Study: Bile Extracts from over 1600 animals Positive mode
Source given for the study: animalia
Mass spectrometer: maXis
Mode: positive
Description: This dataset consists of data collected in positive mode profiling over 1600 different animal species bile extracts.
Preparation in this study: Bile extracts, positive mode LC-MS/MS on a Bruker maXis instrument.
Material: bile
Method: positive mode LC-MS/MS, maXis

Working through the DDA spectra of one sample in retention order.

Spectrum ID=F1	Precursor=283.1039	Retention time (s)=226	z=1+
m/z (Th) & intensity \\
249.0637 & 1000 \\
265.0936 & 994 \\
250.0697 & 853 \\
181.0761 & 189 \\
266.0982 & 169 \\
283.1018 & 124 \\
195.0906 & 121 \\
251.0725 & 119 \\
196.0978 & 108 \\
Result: Ion C14H14F3N2O+, likely [M+H]+ of C14H13F3N2O; structure open. (p = 0.95).
Peak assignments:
- 265.0936 C14H12F3N2+ (loss of H2O)
- 249.0637 C13H8F3N2+ (loss of CH6O)
- 195.0906 C13H11N2+ (loss of CH3F3O)
- 181.0761 C12H9N2+

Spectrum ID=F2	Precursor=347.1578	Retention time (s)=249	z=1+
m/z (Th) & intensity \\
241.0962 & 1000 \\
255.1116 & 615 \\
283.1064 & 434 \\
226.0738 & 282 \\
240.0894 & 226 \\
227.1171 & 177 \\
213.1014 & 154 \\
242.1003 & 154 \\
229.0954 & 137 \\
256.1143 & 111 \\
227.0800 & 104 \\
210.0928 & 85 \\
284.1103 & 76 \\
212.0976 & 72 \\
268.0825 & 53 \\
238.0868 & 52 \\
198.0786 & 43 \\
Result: Ion C18H23N2O5+, likely [M+H]+ of C18H22N2O5; structure open. (p = 0.95).
Peak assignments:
- 283.1064 C16H15N2O3+ (loss of C2H8O2)
- 255.1116 C15H15N2O2+ (loss of C3H8O3)
- 241.0962 C14H13N2O2+
- 240.0894 C14H12N2O2+•
- 238.0868 C15H12NO2+
- 229.0954 C10H15NO5+•
- 227.1171 C14H15N2O+
- 226.0738 C13H10N2O2+•
- 213.1014 C13H13N2O+

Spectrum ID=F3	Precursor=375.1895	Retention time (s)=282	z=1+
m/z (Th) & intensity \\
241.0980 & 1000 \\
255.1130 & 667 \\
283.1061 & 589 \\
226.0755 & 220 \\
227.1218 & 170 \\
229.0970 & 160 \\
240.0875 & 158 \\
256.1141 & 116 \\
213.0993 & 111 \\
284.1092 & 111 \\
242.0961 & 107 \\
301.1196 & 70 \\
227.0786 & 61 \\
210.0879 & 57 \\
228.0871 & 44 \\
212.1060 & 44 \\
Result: Ion C20H27N2O5+, likely [M+H]+ of C20H26N2O5; structure open. (p = 0.95).
Peak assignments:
- 301.1196 C16H17N2O4+ (loss of C4H10O)
- 255.1130 C15H15N2O2+
- 242.0961 C18H12N+
- 241.0980 C14H13N2O2+
- 240.0875 C11H14NO5+
- 229.0970 C13H13N2O2+
- 228.0871 C10H14NO5+
- 213.0993 C10H15NO4+•
- 212.1060 C14H14NO+
